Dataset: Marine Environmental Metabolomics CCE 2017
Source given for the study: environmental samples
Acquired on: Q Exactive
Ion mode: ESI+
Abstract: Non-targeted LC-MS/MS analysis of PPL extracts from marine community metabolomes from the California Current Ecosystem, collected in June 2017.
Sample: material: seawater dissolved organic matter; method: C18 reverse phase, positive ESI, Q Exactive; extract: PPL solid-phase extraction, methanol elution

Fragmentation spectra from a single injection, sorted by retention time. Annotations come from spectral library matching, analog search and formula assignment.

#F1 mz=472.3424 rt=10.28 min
79.0545 : 16 C6H7+
81.0701 : 14 C6H9+
85.0286 : 67 C4H5O2+
91.0543 : 15 C7H7+
93.0699 : 19 C7H9+
95.0856 : 12 C7H11+
105.0701 : 12 C8H9+
107.0856 : 11 C8H11+
109.1012 : 5 C8H13+
117.0698 : 5 C9H9+
119.0856 : 13 C9H11+
121.1013 : 7 C9H13+
131.0856 : 8 C10H11+
133.1010 : 8 C10H13+
135.1168 : 3 C10H15+
144.1023 : 8 C7H14NO2+
145.1010 : 5 C11H13+
147.1170 : 4 C11H15+
159.1170 : 5 C12H15+
175.1488 : 3 C13H19+
447.3477 : 5
472.3427 : 100 C29H46NO4+ (precursor)
The ion is C29H46NO4+. Class: Fatty Acyls.

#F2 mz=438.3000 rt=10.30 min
84.0809 : 9 C5H10N+
155.0105 : 6 C3H8O5P+
266.2841 : 100 C18H36N+
284.2945 : 46 C18H38NO+
364.2617 : 5 C18H39NO4P+
420.2876 : 21 C21H43NO5P+
438.2976 : 23 C21H45NO6P+ (precursor)
C21H44NO6P, seen as [M+H]+: LPE O-16:1.

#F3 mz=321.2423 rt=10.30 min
81.0701 : 2
95.0854 : 6 C7H11+
105.0699 : 2
109.0647 : 4 C7H9O+
119.0859 : 2
121.1012 : 4 C9H13+
123.0807 : 10 C8H11O+
151.1119 : 61 C10H15O+
179.1434 : 28 C12H19O+
184.8889 : 2
265.1794 : 6 C16H25O3+
303.2309 : 6
321.2422 : 100 C20H33O3+ (precursor)
The ion is C20H33O3+.

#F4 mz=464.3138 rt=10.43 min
81.0701 : 7 C6H9+
84.0808 : 8 C5H10N+
95.0855 : 7 C7H11+
97.1013 : 4
98.9842 : 6 H4O4P+
109.1012 : 3
142.0267 : 3
155.0104 : 6 C3H8O5P+
173.0212 : 5 C3H10O6P+
292.2996 : 100 C20H38N+
310.3099 : 61 C20H40NO+
390.2775 : 8 C20H41NO4P+
446.3034 : 34 C23H45NO5P+
464.3145 : 38 C23H47NO6P+ (precursor)
Likely formula C23H46NO6P ([M+H]+, ion C23H47NO6P+).
Candidates for C23H46NO6P [M+H]+, with the chance of each: CCCCCC=CCC=CCCCCCCCCNCCOP(=O)(O)OCC(O)CO (in silico): 13% | none of these: 87%

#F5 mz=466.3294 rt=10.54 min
83.0857 : 25 C6H11+
85.1013 : 5 C6H13+
95.0857 : 6 C7H11+
97.1012 : 28 C7H13+
98.9843 : 90 H4O4P+
111.1172 : 11 C8H15+
124.0161 : 4
125.1326 : 6 C9H17+
142.0273 : 5 C2H9NO4P+
155.0098 : 23 C3H8O5P+
173.0211 : 100 C3H10O6P+
423.2888 : 11 C21H44O6P+
447.3473 : 5
The ion is C23H49NO6P+. Class: Glycerophospholipids.

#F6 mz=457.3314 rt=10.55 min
81.0703 : 6 C6H9+
85.0285 : 3
95.0854 : 6 C7H11+
107.0856 : 5 C8H11+
109.1012 : 6 C8H13+
117.0546 : 16 C5H9O3+
145.1014 : 5 C11H13+
171.0806 : 5 C12H11O+
173.0963 : 100 C12H13O+
175.1119 : 22 C12H15O+
191.1068 : 73 C12H15O2+
201.1274 : 8 C14H17O+
213.1276 : 8 C15H17O+
215.1435 : 5 C15H19O+
227.1433 : 10 C16H19O+
241.1589 : 6 C17H21O+
267.1743 : 5 C19H23O+
379.2635 : 51 C26H35O2+
397.2742 : 40 C26H37O3+
439.3219 : 11 C29H43O3+
447.3476 : 5
457.3329 : 49 C29H45O4+ (precursor)
The ion is C29H45O4+.

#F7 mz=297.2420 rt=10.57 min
79.0543 : 6 C6H7+
81.0701 : 81 C6H9+
83.0857 : 9 C6H11+
93.0701 : 24 C7H9+
95.0857 : 100 C7H11+
97.1011 : 8 C7H13+
107.0856 : 9 C8H11+
109.1013 : 49 C8H13+
121.1014 : 33 C9H13+
123.1170 : 24 C9H15+
125.0963 : 21 C8H13O+
133.1019 : 8 C10H13+
135.1169 : 23 C10H15+
137.1324 : 7 C10H17+
141.1280 : 7 C9H17O+
159.1166 : 8 C12H15+
169.1228 : 21 C10H17O2+
173.1333 : 7
243.2103 : 8 C18H27+
251.2385 : 6
261.2210 : 8 C18H29O+
279.2319 : 87 C18H31O2+
The ion is C18H33O3+.

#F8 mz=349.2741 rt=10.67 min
81.0701 : 3
95.0855 : 4 C7H11+
107.0856 : 3
109.0649 : 4 C7H9O+
109.1013 : 3
119.0857 : 2
121.1011 : 2
123.0805 : 15 C8H11O+
137.0961 : 2
149.1329 : 2
151.1119 : 72 C10H15O+
165.1276 : 3 C11H17O+
179.1432 : 16 C12H19O+
293.2108 : 11 C18H29O3+
331.2631 : 6 C22H35O2+
349.2742 : 100 C22H37O3+ (precursor)
Likely formula C22H36O3 ([M+H]+, ion C22H37O3+).
Candidates for C22H36O3 [M+H]+, with the chance of each: CCCC=Cc1oc(CCCCCCCCCCC(=O)O)c(C)c1C: 22% | CCCc1oc(C=CCCCCCCCCCCC(=O)O)c(C)c1C (in silico): 8% | 13-(5-pentylfuran-2-yl)tridec-8-enoic acid, CCCCCc1ccc(CCCCC=CCCCCCCC(=O)O)o1: 6% | 20-(oxiren-2-yl)icosa-17,19-dienoic acid, O=C(O)CCCCCCCCCCCCCCCC=CC=CC1=CO1: 3% | none of these: 61%

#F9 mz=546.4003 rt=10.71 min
85.1014 : 28 C6H13+
86.0966 : 7
87.0442 : 8 C4H7O2+
89.0598 : 100
93.0701 : 5 C7H9+
104.1070 : 31
121.0648 : 46 C8H9O+
133.0860 : 85
146.9820 : 22
147.0807 : 16 C10H11O+
149.0961 : 8 C10H13O+
163.1122 : 5 C11H15O+
165.0911 : 36 C10H13O2+
177.1122 : 18
209.1181 : 15 C12H17O3+
247.2059 : 25 C17H27O+
291.2310 : 37
335.2575 : 4
403.2328 : 27 C20H35O8+
447.3505 : 6
487.2794 : 18
529.3741 : 22 C29H53O8+
The ion is C29H56NO8+. Class: Phenol ethers.

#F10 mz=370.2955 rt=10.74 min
85.1013 : 31 C6H13+
89.0598 : 45
91.0542 : 5 C7H7+
93.0700 : 11 C7H9+
95.0490 : 3
97.1014 : 4
119.0858 : 5 C9H11+
121.0649 : 98 C8H9O+
133.0858 : 28
139.0757 : 10 C8H11O2+
147.0811 : 5 C10H11O+
165.0910 : 75 C10H13O2+
209.1197 : 3
227.1282 : 100 C12H19O4+
236.0195 : 3
325.3307 : 5
328.0821 : 6
Likely formula C21H36O4 ([M+NH4]+, ion C21H40NO4+). Class: Phenol ethers.
Candidates for C21H36O4 [M+NH4]+, with the chance of each: CCCCCCC(C)(C)c1ccc(OCCOCCOCCO)cc1: 29% | none of these: 71%

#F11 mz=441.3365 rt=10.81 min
81.0700 : 87 C6H9+
93.0700 : 45 C7H9+
95.0855 : 54 C7H11+
105.0700 : 35 C8H9+
107.0857 : 57 C8H11+
109.1012 : 52 C8H13+
133.1013 : 39 C10H13+
135.1170 : 35 C10H15+
145.1012 : 46 C11H13+
157.1013 : 100 C12H13+
159.1170 : 72 C12H15+
169.1014 : 42 C13H13+
183.1171 : 91 C14H15+
185.1327 : 60 C14H17+
197.1326 : 99 C15H17+
199.1483 : 58 C15H19+
209.1330 : 36 C16H17+
211.1483 : 88 C16H19+
250.1721 : 39 C19H22+•
251.1797 : 56 C19H23+
269.1897 : 87 C19H25O+
285.1839 : 46
The ion is C29H45O3+. Class: Steroids and steroid derivatives.

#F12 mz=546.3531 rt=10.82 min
86.0966 : 15 C5H12N+
104.1070 : 100 C5H14NO+
146.9821 : 17 C2H5NaO4P+
341.3058 : 8 C21H41O3+
487.2798 : 63 C23H45NaO7P+
546.3530 : 20 C26H54NNaO7P+ (precursor)
Lipid LPC 18:0 (C26H54NO7P, [M+Na]+), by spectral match. Branching and the place of the chain on the backbone are not determined. Belongs to lysophosphatidylcholine.

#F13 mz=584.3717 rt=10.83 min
79.0547 : 14 C6H7+
81.0701 : 28 C6H9+
91.0543 : 23 C7H7+
93.0700 : 24 C7H9+
95.0857 : 39 C7H11+
98.9840 : 20 H4O4P+
105.0697 : 14 C8H9+
107.0856 : 28 C8H11+
109.1007 : 8 C8H13+
119.0857 : 26 C9H11+
121.1014 : 26 C9H13+
131.0855 : 22 C10H11+
135.1166 : 7 C10H15+
145.1014 : 13 C11H13+
159.1163 : 11 C12H15+
171.1168 : 7 C13H15+
173.1327 : 8 C13H17+
185.1331 : 9 C14H17+
187.1482 : 7 C14H19+
412.3584 : 12 C28H46NO+
443.3511 : 100 C29H47O3+
552.2172 : 7
[M+H]+ of LPE 26:5, C31H54NO7P.

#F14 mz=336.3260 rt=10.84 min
81.0701 : 84 C6H9+
83.0858 : 63 C6H11+
85.1015 : 11 C6H13+
89.0599 : 40
93.0701 : 24 C7H9+
95.0856 : 100 C7H11+
97.1012 : 63 C7H13+
107.0856 : 11 C8H11+
109.1013 : 66 C8H13+
114.0916 : 11 C6H12NO+
119.0857 : 11 C9H11+
121.1011 : 14 C9H13+
123.1167 : 14 C9H15+
128.1068 : 11 C7H14NO+
133.1015 : 14 C10H13+
135.1171 : 29 C10H15+
137.1330 : 12 C10H17+
149.1325 : 27 C11H17+
151.0964 : 59
301.2878 : 53
319.2993 : 88 C22H39O+
336.3268 : 26 C22H42NO+ (precursor)
Likely formula C22H41NO ([M+H]+, ion C22H42NO+).

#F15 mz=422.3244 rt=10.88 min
81.0187 : 13 CH5O4+
94.0264 : 6 C3H5NNaO+
262.1777 : 100 C14H25NNaO2+
374.3034 : 38 C22H41NNaO2+
376.3195 : 4 C22H43NNaO2+
392.3141 : 8 C22H43NNaO3+
422.3306 : 10
The ion is C23H45NNaO4+. Class: Fatty Acyls. Another ion of the same compound would help confirm this.

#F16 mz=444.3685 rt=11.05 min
79.0545 : 10 C6H7+
81.0701 : 34 C6H9+
83.0857 : 40 C6H11+
85.0649 : 11 C5H9O+
95.0856 : 44 C7H11+
97.1012 : 76 C7H13+
99.0805 : 11 C6H11O+
107.0856 : 25 C8H11+
109.1013 : 39 C8H13+
123.1169 : 23 C9H15+
125.0962 : 94 C8H13O+
135.0805 : 12 C9H11O+
153.0912 : 30 C9H13O2+
171.1017 : 21 C9H15O3+
189.1122 : 100 C9H17O4+
221.2267 : 12 C16H29+
239.2370 : 22 C16H31O+
307.2628 : 11
363.3261 : 23 C24H43O2+
373.3104 : 30 C25H41O2+
391.3210 : 87 C25H43O3+
409.3317 : 62 C25H45O4+
The ion is C25H50NO5+.

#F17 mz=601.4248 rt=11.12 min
81.0701 : 48 C6H9+
93.0700 : 44 C7H9+
95.0856 : 30 C7H11+
105.0700 : 55 C8H9+
107.0856 : 41 C8H11+
109.1013 : 64 C8H13+
119.0857 : 100 C9H11+
121.1013 : 65 C9H13+
131.0854 : 31 C10H11+
133.1014 : 66 C10H13+
135.0806 : 51 C9H11O+
135.1168 : 27 C10H15+
143.0859 : 38 C11H11+
145.1014 : 98 C11H13+
147.0805 : 71 C10H11O+
147.1171 : 31 C11H15+
157.1015 : 53 C12H13+
159.1172 : 40 C12H15+
161.0964 : 43 C11H13O+
171.1172 : 43 C13H15+
173.1326 : 38 C13H17+
197.1328 : 25 C15H17+
The ion is C40H57O4+.

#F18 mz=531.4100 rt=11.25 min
77.0057 : 6 C2H5OS+
83.0859 : 4 C6H11+
85.1013 : 14 C6H13+
97.1012 : 8 C7H13+
105.0006 : 100 C3H5O2S+
111.1168 : 6 C8H15+
123.0111 : 5 C3H7O3S+
345.2095 : 7 C18H33O4S+
447.3454 : 6
Likely formula C30H58O5S ([M+H]+, ion C30H59O5S+).
Candidates for C30H58O5S [M+H]+, with the chance of each: Didodecyl 3,3'-sulphinylbispropionate, CCCCCCCCCCCCOC(=O)CC[S+]([O-])CCC(=O)OCCCCCCCCCCCC: 44% | CCCCCCCCCCCCOC(=O)CCSCCC(=O)OCCCCCCC(O)CCCCC: 4% | CCCCCCCCCCCCOC(=O)CCSCC(O)C(=O)OCCCCCCCCCCCC: 3% | CCCCCCCCCCCCOC(=O)CCSCCC(=O)OCCCCCCCCCCCCO (in silico): 3% | none of these: 46%

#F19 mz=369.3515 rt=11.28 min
81.0702 : 41 C6H9+
83.0856 : 10 C6H11+
95.0855 : 48 C7H11+
97.1015 : 26 C7H13+
105.0696 : 9 C8H9+
107.0858 : 20 C8H11+
109.1014 : 54 C8H13+
119.0859 : 12 C9H11+
121.1013 : 11 C9H13+
123.1170 : 26 C9H15+
133.1018 : 13 C10H13+
135.1169 : 44 C10H15+
147.1169 : 91 C11H15+
149.1327 : 23 C11H17+
161.1330 : 74 C12H17+
175.1478 : 27 C13H19+
189.1639 : 12 C14H21+
201.1638 : 10 C15H21+
203.1796 : 10 C15H23+
215.1795 : 13 C16H23+
259.2423 : 9 C19H31+
369.3522 : 100 C27H45+ (precursor)
The ion is C27H45+. Class: Steroids and steroid derivatives.

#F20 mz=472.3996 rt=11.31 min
81.0701 : 47 C6H9+
83.0857 : 34 C6H11+
93.0701 : 17 C7H9+
95.0856 : 59 C7H11+
97.0648 : 20 C6H9O+
97.1013 : 26 C7H13+
107.0856 : 23 C8H11+
109.1013 : 47 C8H13+
111.1169 : 19 C8H15+
121.1011 : 17 C9H13+
123.1170 : 26 C9H15+
135.1169 : 93 C10H15+
153.1276 : 63 C10H17O+
217.1438 : 100 C11H21O4+
229.1799 : 13 C13H25O3+
239.2371 : 24 C16H31O+
271.2273 : 18 C16H31O3+
391.3589 : 20
401.3417 : 32 C27H45O2+
419.3521 : 85 C27H47O3+
437.3636 : 66 C27H49O4+
447.3486 : 16
The ion is C27H54NO5+.

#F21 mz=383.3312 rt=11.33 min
79.0544 : 3
81.0701 : 11 C6H9+
83.0493 : 5 C5H7O+
83.0857 : 3
95.0856 : 7 C7H11+
97.0649 : 80 C6H9O+
107.0856 : 3
109.0649 : 62 C7H9O+
109.1011 : 3
111.1169 : 86 C8H15+
121.0649 : 18 C8H9O+
123.0806 : 5 C8H11O+
123.1169 : 3
253.1953 : 3
271.2056 : 8 C19H27O+
365.3201 : 5 C27H41+
383.3313 : 100 C27H43O+ (precursor)
Likely formula C27H42O ([M+H]+, ion C27H43O+). Class: Steroids and steroid derivatives.
Candidates for C27H42O [M+H]+, with the chance of each: CC(C)CC=CC(C)C1CCC2C3CCC4=CC(=O)CCC4(C)C3CCC12C: 30% | CCC(C)C=CC(C)C1CCC2C3CCC4=CC(=O)CCC4(C)C3CCC12C: 21% | none of these: 49%

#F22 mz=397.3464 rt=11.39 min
79.0544 : 6 C6H7+
81.0701 : 13 C6H9+
83.0492 : 6 C5H7O+
83.0857 : 8 C6H11+
95.0856 : 17 C7H11+
97.0649 : 99 C6H9O+
97.1013 : 9 C7H13+
107.0855 : 7 C8H11+
109.0649 : 100 C7H9O+
109.1012 : 13 C8H13+
121.1012 : 8 C9H13+
123.0805 : 8 C8H11O+
123.1170 : 8 C9H15+
133.1014 : 5 C10H13+
135.1169 : 8 C10H15+
147.1170 : 8 C11H15+
149.1323 : 6 C11H17+
161.1325 : 8 C12H17+
299.2362 : 5 C21H31O+
313.2526 : 9 C22H33O+
379.3396 : 5
397.3460 : 82 C28H45O+ (precursor)
Likely formula C28H44O ([M+H]+, ion C28H45O+). Class: Steroids and steroid derivatives.
Candidates for C28H44O [M+H]+, with the chance of each: Ergosta-4,24(28)-dien-3-one, C=C(CCC(C)C1CCC2C3CCC4=CC(=O)CCC4(C)C3CCC12C)C(C)C: 30% | CCC(C=CCC1CCC2C3CCC4=CC(=O)CCC4(C)C3CCC12C)C(C)C: 4% | none of these: 66%

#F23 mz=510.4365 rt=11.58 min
85.1013 : 18 C6H13+
89.0598 : 100
97.1012 : 4 C7H13+
133.0861 : 49
177.1119 : 18
283.1740 : 19
298.2727 : 12
447.3463 : 5
493.4070 : 22
Likely formula C27H56O7 ([M+NH4]+, ion C27H60NO7+). Class: Organooxygen compounds.
Candidates for C27H56O7 [M+NH4]+, with the chance of each: CCCCCCCCCCCCCCCOCCOCCOCCOCCOCCOCCO: 50% | none of these: 50%

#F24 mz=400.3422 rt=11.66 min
81.0704 : 8 C6H9+
85.0286 : 88 C4H5O2+
90.8776 : 4
95.0857 : 24 C7H11+
105.0700 : 21 C8H9+
123.0805 : 100 C8H11O+
141.0910 : 27 C8H13O2+
151.0756 : 89 C9H11O2+
153.8810 : 5
157.0769 : 4
169.0860 : 51 C9H13O3+
187.0965 : 40 C9H15O4+
400.3427 : 52 C23H46NO4+ (precursor)
Best ion formula, uncertain: C23H46NO4+.

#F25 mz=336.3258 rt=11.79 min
81.0701 : 61 C6H9+
83.0857 : 51 C6H11+
93.0701 : 16 C7H9+
95.0857 : 83 C7H11+
97.1013 : 47 C7H13+
107.0857 : 17 C8H11+
109.1012 : 53 C8H13+
111.1169 : 17 C8H15+
119.0859 : 14 C9H11+
121.1013 : 23 C9H13+
123.1168 : 29 C9H15+
133.1015 : 19 C10H13+
135.1168 : 26 C10H15+
137.1328 : 18 C10H17+
147.1167 : 17 C11H15+
149.1329 : 19 C11H17+
161.1327 : 14 C12H17+
163.1483 : 13 C12H19+
175.1483 : 13 C13H19+
301.2882 : 45
319.2994 : 100 C22H39O+
336.3274 : 38 C22H42NO+ (precursor)
Likely formula C22H41NO ([M+H]+, ion C22H42NO+).
